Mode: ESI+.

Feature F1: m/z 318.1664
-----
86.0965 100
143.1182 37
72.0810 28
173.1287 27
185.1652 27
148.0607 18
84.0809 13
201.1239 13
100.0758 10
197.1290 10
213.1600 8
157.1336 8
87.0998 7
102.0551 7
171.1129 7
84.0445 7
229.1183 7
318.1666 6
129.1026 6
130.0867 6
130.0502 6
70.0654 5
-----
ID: Likely formula C13H23N3O6 ([M+H]+, ion C13H24N3O6+). Class: Polypeptides. RT = 33 s.
Peak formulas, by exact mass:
  318.1666 C13H24N3O6+ precursor
  229.1183 C10H17N2O4+
  213.1600 C11H21N2O2+
  201.1239 C9H17N2O3+
  197.1290 C10H17N2O2+
  185.1652 C10H21N2O+
  173.1287 C8H17N2O2+
  171.1129 C8H15N2O2+
  157.1336 C8H17N2O+
  148.0607 C5H10NO4+
  143.1182 C7H15N2O+
  130.0867 C6H12NO2+
  130.0502 C5H8NO3+
  129.1026 C6H13N2O+
  102.0551 C4H8NO2+
  100.0758 C5H10NO+
  86.0965 C5H12N+
  84.0809 C5H10N+
  84.0445 C4H6NO+
  72.0810 C4H10N+
  70.0654 C4H8N+

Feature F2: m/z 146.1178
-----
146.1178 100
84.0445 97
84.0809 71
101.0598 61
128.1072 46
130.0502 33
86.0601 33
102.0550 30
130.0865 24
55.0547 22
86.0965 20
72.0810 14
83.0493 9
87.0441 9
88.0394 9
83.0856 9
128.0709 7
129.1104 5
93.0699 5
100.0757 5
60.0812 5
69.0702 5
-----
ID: Composition C7H16NO2+; not identified further. RT = 26 s.
Peak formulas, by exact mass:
  146.1178 C7H16NO2+ precursor
  130.0865 C6H12NO2+
  128.1072 C7H14NO+
  102.0550 C4H8NO2+
  101.0598 C5H9O2+
  100.0757 C5H10NO+
  93.0699 C7H9+
  88.0394 C3H6NO2+
  87.0441 C4H7O2+
  86.0965 C5H12N+
  86.0601 C4H8NO+
  84.0809 C5H10N+
  84.0445 C4H6NO+
  83.0856 C6H11+
  83.0493 C5H7O+
  72.0810 C4H10N+
  69.0702 C5H9+
  60.0812 C3H10N+
  55.0547 C4H7+

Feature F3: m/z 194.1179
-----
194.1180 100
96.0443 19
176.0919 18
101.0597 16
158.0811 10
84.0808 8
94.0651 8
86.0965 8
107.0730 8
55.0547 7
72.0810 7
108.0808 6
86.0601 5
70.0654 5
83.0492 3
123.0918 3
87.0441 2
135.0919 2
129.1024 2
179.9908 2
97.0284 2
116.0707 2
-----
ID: Composition C11H16NO2+; not identified further. RT = 16 s.
Peak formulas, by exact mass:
  194.1180 C11H16NO2+ precursor
  116.0707 C5H10NO2+
  108.0808 C7H10N+
  107.0730 C7H9N+•
  101.0597 C5H9O2+
  97.0284 C5H5O2+
  96.0443 C5H6NO+
  94.0651 C6H8N+
  87.0441 C4H7O2+
  86.0965 C5H12N+
  86.0601 C4H8NO+
  84.0808 C5H10N+
  83.0492 C5H7O+
  72.0810 C4H10N+
  70.0654 C4H8N+
  55.0547 C4H7+

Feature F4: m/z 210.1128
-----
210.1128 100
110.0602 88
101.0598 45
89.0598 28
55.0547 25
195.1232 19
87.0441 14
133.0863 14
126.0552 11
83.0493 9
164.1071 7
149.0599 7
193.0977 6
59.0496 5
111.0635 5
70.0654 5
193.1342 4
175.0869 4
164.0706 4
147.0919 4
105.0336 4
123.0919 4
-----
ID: Composition C11H16NO3+; not identified further. RT = 32 s.
Peak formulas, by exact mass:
  210.1128 C11H16NO3+ precursor
  164.1071 C10H14NO+
  164.0706 C9H10NO2+
  149.0599 C9H9O2+
  126.0552 C6H8NO2+
  110.0602 C6H8NO+
  105.0336 C7H5O+
  101.0598 C5H9O2+
  87.0441 C4H7O2+
  83.0493 C5H7O+
  70.0654 C4H8N+
  59.0496 C3H7O+
  55.0547 C4H7+

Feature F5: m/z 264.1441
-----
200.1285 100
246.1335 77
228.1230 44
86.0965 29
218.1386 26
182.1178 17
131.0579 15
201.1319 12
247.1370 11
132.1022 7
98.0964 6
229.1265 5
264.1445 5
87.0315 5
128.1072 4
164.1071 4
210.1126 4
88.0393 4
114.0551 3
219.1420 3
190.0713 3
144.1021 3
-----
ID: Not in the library, but it fragments like a known compound (CC(C)CC(NC(C=O)C(O)C(O)C(O)CO)C(=O)O) offset by -30.0106 = -CH2O. Likely C11H21NO6, observed as [M+H]+. The link is tentative. RT = 22 s.
Peak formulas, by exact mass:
  264.1445 C11H22NO6+ precursor
  246.1335 C11H20NO5+
  228.1230 C11H18NO4+
  218.1386 C10H20NO4+
  210.1126 C11H16NO3+
  200.1285 C10H18NO3+
  190.0713 C7H12NO5+
  182.1178 C10H16NO2+
  164.1071 C10H14NO+
  144.1021 C7H14NO2+
  132.1022 C6H14NO2+
  128.1072 C7H14NO+
  114.0551 C5H8NO2+
  98.0964 C6H12N+
  88.0393 C3H6NO2+
  86.0965 C5H12N+

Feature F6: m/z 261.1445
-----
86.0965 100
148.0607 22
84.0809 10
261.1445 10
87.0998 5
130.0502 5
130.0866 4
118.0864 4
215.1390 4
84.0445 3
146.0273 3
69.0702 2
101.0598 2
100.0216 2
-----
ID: [M+H]+ of Leu-Glu (C11H20N2O5); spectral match. CC(C)CC(N)C(=O)NC(CCC(=O)O)C(=O)O Regioisomers cannot be ruled out by MS2. Belongs to Organic acids and derivatives > Carboxylic acids and derivatives. RT = 24 s.
Peak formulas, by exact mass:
  261.1445 C11H21N2O5+ precursor
  215.1390 C10H19N2O3+
  148.0607 C5H10NO4+
  130.0866 C6H12NO2+
  130.0502 C5H8NO3+
  118.0864 C5H12NO2+
  86.0965 C5H12N+
  84.0809 C5H10N+
  84.0445 C4H6NO+
  69.0702 C5H9+

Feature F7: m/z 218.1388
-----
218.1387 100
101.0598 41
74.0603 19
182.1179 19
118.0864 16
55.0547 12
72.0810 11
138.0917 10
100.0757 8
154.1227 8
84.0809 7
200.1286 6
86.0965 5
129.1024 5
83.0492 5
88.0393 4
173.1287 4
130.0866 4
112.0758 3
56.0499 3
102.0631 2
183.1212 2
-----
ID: Composition C10H20NO4+; not identified further. RT = 23 s.
Peak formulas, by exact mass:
  218.1387 C10H20NO4+ precursor
  200.1286 C10H18NO3+
  182.1179 C10H16NO2+
  154.1227 C9H16NO+
  138.0917 C8H12NO+
  130.0866 C6H12NO2+
  118.0864 C5H12NO2+
  112.0758 C6H10NO+
  101.0598 C5H9O2+
  100.0757 C5H10NO+
  88.0393 C3H6NO2+
  86.0965 C5H12N+
  84.0809 C5H10N+
  83.0492 C5H7O+
  74.0603 C3H8NO+
  72.0810 C4H10N+
  56.0499 C3H6N+
  55.0547 C4H7+

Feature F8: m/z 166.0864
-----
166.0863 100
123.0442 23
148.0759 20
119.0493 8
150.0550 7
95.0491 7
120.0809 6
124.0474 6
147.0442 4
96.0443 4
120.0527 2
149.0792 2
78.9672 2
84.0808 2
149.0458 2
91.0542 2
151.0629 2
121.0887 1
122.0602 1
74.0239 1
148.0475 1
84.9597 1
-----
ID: Likely formula C9H11NO2 ([M+H]+, ion C9H12NO2+). RT = 20 s.
Peak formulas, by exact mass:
  166.0863 C9H12NO2+ precursor
  150.0550 C8H8NO2+
  148.0759 C9H10NO+
  123.0442 C7H7O2+
  122.0602 C7H8NO+
  120.0809 C8H10N+
  119.0493 C8H7O+
  96.0443 C5H6NO+
  95.0491 C6H7O+
  91.0542 C7H7+
  84.0808 C5H10N+
  74.0239 C2H4NO2+

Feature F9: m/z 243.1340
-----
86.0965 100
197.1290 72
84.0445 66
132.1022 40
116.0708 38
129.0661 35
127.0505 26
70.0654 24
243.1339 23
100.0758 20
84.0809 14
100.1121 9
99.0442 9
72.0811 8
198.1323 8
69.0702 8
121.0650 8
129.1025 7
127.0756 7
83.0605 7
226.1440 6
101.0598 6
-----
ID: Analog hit: Pyroglutamylvaline | CC(C)C(NC(=O)C1CCC(=O)N1)C(=O)O | [M+H]+ | delta +14.0157 | +CH2. So [M+H]+ of C11H18N2O4. The scaffold is a hypothesis. RT = 34 s.
Peak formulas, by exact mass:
  243.1339 C11H19N2O4+ precursor
  197.1290 C10H17N2O2+
  132.1022 C6H14NO2+
  129.0661 C5H9N2O2+
  116.0708 C5H10NO2+
  100.1121 C6H14N+
  100.0758 C5H10NO+
  86.0965 C5H12N+
  84.0809 C5H10N+
  84.0445 C4H6NO+
  72.0811 C4H10N+
  70.0654 C4H8N+
  69.0702 C5H9+

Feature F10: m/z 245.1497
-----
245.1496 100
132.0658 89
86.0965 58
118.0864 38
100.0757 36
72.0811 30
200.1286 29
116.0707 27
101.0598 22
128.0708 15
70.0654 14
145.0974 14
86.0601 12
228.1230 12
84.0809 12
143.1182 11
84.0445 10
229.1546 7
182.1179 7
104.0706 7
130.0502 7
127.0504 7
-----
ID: Likely formula C11H20N2O4 ([M+H]+, ion C11H21N2O4+). Class: Carboxylic acids and derivatives. RT = 28 s.
Peak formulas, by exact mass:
  245.1496 C11H21N2O4+ precursor
  228.1230 C11H18NO4+
  200.1286 C10H18NO3+
  182.1179 C10H16NO2+
  145.0974 C6H13N2O2+
  143.1182 C7H15N2O+
  132.0658 C5H10NO3+
  130.0502 C5H8NO3+
  128.0708 C6H10NO2+
  127.0504 C5H7N2O2+
  118.0864 C5H12NO2+
  116.0707 C5H10NO2+
  104.0706 C4H10NO2+
  101.0598 C5H9O2+
  100.0757 C5H10NO+
  86.0965 C5H12N+
  86.0601 C4H8NO+
  84.0809 C5H10N+
  84.0445 C4H6NO+
  72.0811 C4H10N+
  70.0654 C4H8N+
Ranked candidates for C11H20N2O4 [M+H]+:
  CC(C)CC(N)C(=O)N1CC(O)CC1C(=O)O, p=0.14
  isoleucyl-hydroxyproline, CCC(C)C(N)C(=O)N1CC(O)CC1C(=O)O, p=0.04
  something else, p=0.82

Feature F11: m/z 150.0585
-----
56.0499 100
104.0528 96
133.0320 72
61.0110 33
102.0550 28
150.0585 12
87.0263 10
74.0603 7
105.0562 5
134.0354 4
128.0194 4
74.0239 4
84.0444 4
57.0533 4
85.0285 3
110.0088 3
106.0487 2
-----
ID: Methionine, C5H11NO2S, [M+H]+, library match (level 2). SMILES CSCCC(N)C(=O)O. (Organic acids and derivatives > Carboxylic acids and derivatives). RT = 19 s.
Peak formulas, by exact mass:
  150.0585 C5H12NO2S+ precursor
  133.0320 C5H9O2S+
  104.0528 C4H10NS+
  102.0550 C4H8NO2+
  87.0263 C4H7S+
  85.0285 C4H5O2+
  84.0444 C4H6NO+
  74.0603 C3H8NO+
  74.0239 C2H4NO2+
  61.0110 C2H5S+
  56.0499 C3H6N+

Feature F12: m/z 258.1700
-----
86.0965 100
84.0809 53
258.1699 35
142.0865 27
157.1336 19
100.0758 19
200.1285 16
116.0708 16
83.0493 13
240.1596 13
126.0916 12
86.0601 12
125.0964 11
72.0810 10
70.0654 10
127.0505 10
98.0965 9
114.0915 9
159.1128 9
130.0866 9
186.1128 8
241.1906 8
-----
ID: Likely formula C13H23NO4 ([M+H]+, ion C13H24NO4+). RT = 29 s.
Peak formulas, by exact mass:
  258.1699 C13H24NO4+ precursor
  240.1596 C13H22NO3+
  200.1285 C10H18NO3+
  186.1128 C9H16NO3+
  142.0865 C7H12NO2+
  130.0866 C6H12NO2+
  126.0916 C7H12NO+
  125.0964 C8H13O+
  116.0708 C5H10NO2+
  114.0915 C6H12NO+
  100.0758 C5H10NO+
  98.0965 C6H12N+
  86.0965 C5H12N+
  86.0601 C4H8NO+
  84.0809 C5H10N+
  83.0493 C5H7O+
  72.0810 C4H10N+
  70.0654 C4H8N+
Ranked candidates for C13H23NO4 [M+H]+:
  CCCCCC(O)CC(=O)N1CCCC1C(=O)O (in silico), p=0.13
  CCCCCCC(O)C(=O)N1CCCC1C(=O)O (in silico), p=0.03
  something else, p=0.84

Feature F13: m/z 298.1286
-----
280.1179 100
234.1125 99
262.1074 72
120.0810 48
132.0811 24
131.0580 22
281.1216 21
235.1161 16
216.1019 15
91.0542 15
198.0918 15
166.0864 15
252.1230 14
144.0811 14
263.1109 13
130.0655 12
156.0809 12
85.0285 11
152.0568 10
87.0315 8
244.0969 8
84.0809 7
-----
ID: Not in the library, but it fragments like a known compound (O=CC(NC(Cc1ccccc1)C(=O)O)C(O)C(O)C(O)CO) offset by -30.0106 = -CH2O. Formula C14H19NO6, [M+H]+. Treat the relationship as a lead only. RT = 33 s.
Peak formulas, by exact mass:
  280.1179 C14H18NO5+
  262.1074 C14H16NO4+
  252.1230 C13H18NO4+
  244.0969 C14H14NO3+
  234.1125 C13H16NO3+
  216.1019 C13H14NO2+
  198.0918 C13H12NO+
  166.0864 C9H12NO2+
  156.0809 C11H10N+
  144.0811 C10H10N+
  132.0811 C9H10N+
  130.0655 C9H8N+
  120.0810 C8H10N+
  91.0542 C7H7+
  85.0285 C4H5O2+

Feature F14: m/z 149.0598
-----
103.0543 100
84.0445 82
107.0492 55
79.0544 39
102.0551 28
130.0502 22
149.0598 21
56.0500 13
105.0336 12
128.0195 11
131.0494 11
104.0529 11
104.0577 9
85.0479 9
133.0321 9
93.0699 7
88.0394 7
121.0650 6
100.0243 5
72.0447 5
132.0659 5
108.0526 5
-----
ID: Likely formula C9H8O2 ([M+H]+, ion C9H9O2+). RT = 32 s.
Peak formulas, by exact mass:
  149.0598 C9H9O2+ precursor
  131.0494 C9H7O+
  121.0650 C8H9O+
  107.0492 C7H7O+
  105.0336 C7H5O+
  103.0543 C8H7+
  93.0699 C7H9+
  79.0544 C6H7+

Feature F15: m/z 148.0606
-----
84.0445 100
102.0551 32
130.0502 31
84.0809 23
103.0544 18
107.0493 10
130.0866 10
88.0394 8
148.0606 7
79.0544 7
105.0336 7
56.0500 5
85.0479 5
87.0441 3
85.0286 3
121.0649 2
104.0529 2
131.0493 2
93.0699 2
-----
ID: [M+H]+ of C5H9NO4: glutamic acid, NC(CCC(=O)O)C(=O)O. Class: Carboxylic acids and derivatives. RT = 34 s.
Peak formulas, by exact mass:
  148.0606 C5H10NO4+ precursor
  130.0502 C5H8NO3+
  102.0551 C4H8NO2+
  88.0394 C3H6NO2+
  84.0445 C4H6NO+
  56.0500 C3H6N+
Ranked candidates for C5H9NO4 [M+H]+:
  glutamic acid, NC(CCC(=O)O)C(=O)O, p=0.97
  something else, p=0.03

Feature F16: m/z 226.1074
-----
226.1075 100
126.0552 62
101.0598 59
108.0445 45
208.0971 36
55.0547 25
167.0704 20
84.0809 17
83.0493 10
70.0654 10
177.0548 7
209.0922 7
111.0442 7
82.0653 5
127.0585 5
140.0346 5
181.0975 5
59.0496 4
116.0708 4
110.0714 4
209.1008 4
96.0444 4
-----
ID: Likely formula C11H15NO4 ([M+H]+, ion C11H16NO4+). RT = 23 s.
Peak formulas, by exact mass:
  226.1075 C11H16NO4+ precursor
  208.0971 C11H14NO3+
  177.0548 C10H9O3+
  167.0704 C9H11O3+
  140.0346 C6H6NO3+
  126.0552 C6H8NO2+
  116.0708 C5H10NO2+
  111.0442 C6H7O2+
  108.0445 C6H6NO+
  101.0598 C5H9O2+
  96.0444 C5H6NO+
  84.0809 C5H10N+
  83.0493 C5H7O+
  82.0653 C5H8N+
  70.0654 C4H8N+
  59.0496 C3H7O+
  55.0547 C4H7+

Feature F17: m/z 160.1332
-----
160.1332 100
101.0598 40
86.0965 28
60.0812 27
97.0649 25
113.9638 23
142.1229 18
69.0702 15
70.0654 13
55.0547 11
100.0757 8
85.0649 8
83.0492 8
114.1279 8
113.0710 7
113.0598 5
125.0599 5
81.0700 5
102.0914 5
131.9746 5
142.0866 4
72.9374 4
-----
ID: Composition C8H18NO2+; not identified further. RT = 28 s.
Peak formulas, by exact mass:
  160.1332 C8H18NO2+ precursor
  142.1229 C8H16NO+
  114.1279 C7H16N+
  102.0914 C5H12NO+
  101.0598 C5H9O2+
  100.0757 C5H10NO+
  97.0649 C6H9O+
  86.0965 C5H12N+
  85.0649 C5H9O+
  83.0492 C5H7O+
  81.0700 C6H9+
  70.0654 C4H8N+
  69.0702 C5H9+
  60.0812 C3H10N+
  55.0547 C4H7+

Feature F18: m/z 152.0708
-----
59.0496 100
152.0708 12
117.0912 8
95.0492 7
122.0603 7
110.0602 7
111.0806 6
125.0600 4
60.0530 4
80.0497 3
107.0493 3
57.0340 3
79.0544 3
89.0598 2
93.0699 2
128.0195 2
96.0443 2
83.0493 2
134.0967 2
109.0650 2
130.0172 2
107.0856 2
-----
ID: Composition C8H10NO2+; not identified further. RT = 36 s.
Peak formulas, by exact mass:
  152.0708 C8H10NO2+ precursor
  125.0600 C7H9O2+
  122.0603 C7H8NO+
  110.0602 C6H8NO+
  95.0492 C6H7O+
  59.0496 C3H7O+

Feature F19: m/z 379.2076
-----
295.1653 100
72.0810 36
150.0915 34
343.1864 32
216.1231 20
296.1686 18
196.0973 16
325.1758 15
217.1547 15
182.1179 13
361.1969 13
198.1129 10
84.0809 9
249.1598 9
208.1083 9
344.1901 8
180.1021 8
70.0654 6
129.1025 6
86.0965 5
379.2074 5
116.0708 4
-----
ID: Likely formula C16H30N2O8 ([M+H]+, ion C16H31N2O8+). Class: Carboxylic acids and derivatives. RT = 28 s.
Peak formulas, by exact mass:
  379.2074 C16H31N2O8+ precursor
  361.1969 C16H29N2O7+
  343.1864 C16H27N2O6+
  325.1758 C16H25N2O5+
  295.1653 C15H23N2O4+
  249.1598 C14H21N2O2+
  217.1547 C10H21N2O3+
  216.1231 C10H18NO4+
  198.1129 C10H16NO3+
  196.0973 C10H14NO3+
  182.1179 C10H16NO2+
  180.1021 C10H14NO2+
  150.0915 C9H12NO+
  129.1025 C6H13N2O+
  116.0708 C5H10NO2+
  86.0965 C5H12N+
  84.0809 C5H10N+
  72.0810 C4H10N+
  70.0654 C4H8N+
Ranked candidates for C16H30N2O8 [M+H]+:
  CC(C)C(NC(=O)C(NCC(=O)C(O)C(O)C(O)CO)C(C)C)C(=O)O (in silico), p=0.12
  CC(C)C(NC(=O)C(NCC1(O)OC(CO)C(O)C1O)C(C)C)C(=O)O (in silico), p=0.04
  something else, p=0.84

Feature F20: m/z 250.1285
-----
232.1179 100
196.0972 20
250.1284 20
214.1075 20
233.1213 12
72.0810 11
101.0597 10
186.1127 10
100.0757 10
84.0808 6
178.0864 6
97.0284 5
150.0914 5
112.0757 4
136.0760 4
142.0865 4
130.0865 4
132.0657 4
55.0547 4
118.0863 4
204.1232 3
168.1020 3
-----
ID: Likely formula C10H19NO6 ([M+H]+, ion C10H20NO6+). RT = 17 s.
Peak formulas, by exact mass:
  250.1284 C10H20NO6+ precursor
  232.1179 C10H18NO5+
  214.1075 C10H16NO4+
  196.0972 C10H14NO3+
  186.1127 C9H16NO3+
  178.0864 C10H12NO2+
  150.0914 C9H12NO+
  142.0865 C7H12NO2+
  136.0760 C8H10NO+
  132.0657 C5H10NO3+
  130.0865 C6H12NO2+
  112.0757 C6H10NO+
  101.0597 C5H9O2+
  100.0757 C5H10NO+
  97.0284 C5H5O2+
  84.0808 C5H10N+
  72.0810 C4H10N+
Ranked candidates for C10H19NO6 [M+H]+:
  CC(C)C(NCC1(O)OCC(O)C1O)C(=O)O (in silico), p=0.12
  CC(C)C(NCC(=O)C(O)C(O)CO)C(=O)O, p=0.08
  something else, p=0.80

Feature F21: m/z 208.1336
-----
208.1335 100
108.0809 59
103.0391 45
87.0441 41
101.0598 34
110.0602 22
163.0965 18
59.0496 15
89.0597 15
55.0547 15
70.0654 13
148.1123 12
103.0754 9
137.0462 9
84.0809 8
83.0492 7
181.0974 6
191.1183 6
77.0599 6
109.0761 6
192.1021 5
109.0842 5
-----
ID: Composition C12H18NO2+; not identified further. RT = 36 s.
Peak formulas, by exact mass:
  208.1335 C12H18NO2+ precursor
  192.1021 C11H14NO2+
  148.1123 C10H14N+
  110.0602 C6H8NO+
  108.0809 C7H10N+
  103.0754 C5H11O2+
  101.0598 C5H9O2+
  87.0441 C4H7O2+
  84.0809 C5H10N+
  83.0492 C5H7O+
  77.0599 C3H9O2+
  70.0654 C4H8N+
  59.0496 C3H7O+
  55.0547 C4H7+

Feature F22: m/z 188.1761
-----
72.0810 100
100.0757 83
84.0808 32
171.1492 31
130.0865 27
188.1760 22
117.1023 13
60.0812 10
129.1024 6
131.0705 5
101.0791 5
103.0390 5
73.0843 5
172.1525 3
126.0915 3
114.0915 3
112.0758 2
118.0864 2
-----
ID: Putatively N1-Acetylspermidine (C9H21N3O, [M+H]+): CC(=O)NCCCNCCCCN. Class: Organic acids and derivatives > Carboximidic acids and derivatives. RT = 15 s.
Peak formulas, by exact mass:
  188.1760 C9H22N3O+ precursor
  171.1492 C9H19N2O+
  129.1024 C6H13N2O+ (piece *CNCCCNC(C)=O)
  117.1023 C5H13N2O+ (piece *NCCCNC(C)=O)
  114.0915 C6H12NO+
  100.0757 C5H10NO+ (piece *CCCNC(C)=O)
  84.0808 C5H10N+
  72.0810 C4H10N+ (piece *CCCCN)
  60.0812 C3H10N+

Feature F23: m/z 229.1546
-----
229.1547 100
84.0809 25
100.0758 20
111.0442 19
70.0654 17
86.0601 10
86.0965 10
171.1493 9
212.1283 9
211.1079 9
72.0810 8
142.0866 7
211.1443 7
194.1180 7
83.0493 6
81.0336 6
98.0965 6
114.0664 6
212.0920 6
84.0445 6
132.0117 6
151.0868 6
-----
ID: Composition C11H21N2O3+; not identified further. RT = 25 s.
Peak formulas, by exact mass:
  229.1547 C11H21N2O3+ precursor
  212.1283 C11H18NO3+
  211.1443 C11H19N2O2+
  194.1180 C11H16NO2+
  171.1493 C9H19N2O+
  151.0868 C8H11N2O+
  142.0866 C7H12NO2+
  111.0442 C6H7O2+
  100.0758 C5H10NO+
  98.0965 C6H12N+
  86.0965 C5H12N+
  86.0601 C4H8NO+
  84.0809 C5H10N+
  84.0445 C4H6NO+
  83.0493 C5H7O+
  81.0336 C5H5O+
  72.0810 C4H10N+
  70.0654 C4H8N+

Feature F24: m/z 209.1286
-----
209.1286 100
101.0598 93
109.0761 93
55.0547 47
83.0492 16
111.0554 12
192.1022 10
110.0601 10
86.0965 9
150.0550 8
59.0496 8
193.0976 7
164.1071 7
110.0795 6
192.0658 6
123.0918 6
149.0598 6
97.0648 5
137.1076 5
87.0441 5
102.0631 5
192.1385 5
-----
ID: Best ion formula, uncertain: C11H17N2O2+. RT = 23 s.
Peak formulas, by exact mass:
  209.1286 C11H17N2O2+ precursor
  193.0976 C10H13N2O2+
  192.1022 C11H14NO2+
  164.1071 C10H14NO+
  150.0550 C8H8NO2+
  149.0598 C9H9O2+
  137.1076 C8H13N2+
  123.0918 C7H11N2+
  111.0554 C5H7N2O+
  110.0601 C6H8NO+
  109.0761 C6H9N2+
  101.0598 C5H9O2+
  97.0648 C6H9O+
  87.0441 C4H7O2+
  86.0965 C5H12N+
  83.0492 C5H7O+
  59.0496 C3H7O+
  55.0547 C4H7+

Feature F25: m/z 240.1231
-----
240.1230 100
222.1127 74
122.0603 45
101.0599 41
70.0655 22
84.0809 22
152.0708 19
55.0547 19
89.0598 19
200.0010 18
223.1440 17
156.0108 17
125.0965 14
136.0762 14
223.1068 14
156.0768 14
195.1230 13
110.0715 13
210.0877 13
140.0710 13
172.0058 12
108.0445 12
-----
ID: Composition C12H18NO4+; not identified further. RT = 30 s.
Peak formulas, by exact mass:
  240.1230 C12H18NO4+ precursor
  222.1127 C12H16NO3+
  152.0708 C8H10NO2+
  140.0710 C7H10NO2+
  136.0762 C8H10NO+
  125.0965 C8H13O+
  122.0603 C7H8NO+
  108.0445 C6H6NO+
  101.0599 C5H9O2+
  89.0598 C4H9O2+
  84.0809 C5H10N+
  70.0655 C4H8N+
  55.0547 C4H7+

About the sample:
Species: Homo sapiens
Acquired on: Q Exactive
Study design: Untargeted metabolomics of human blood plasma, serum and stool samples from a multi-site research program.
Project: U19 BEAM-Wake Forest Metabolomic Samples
Keywords: Serum, Plasma, Fecal
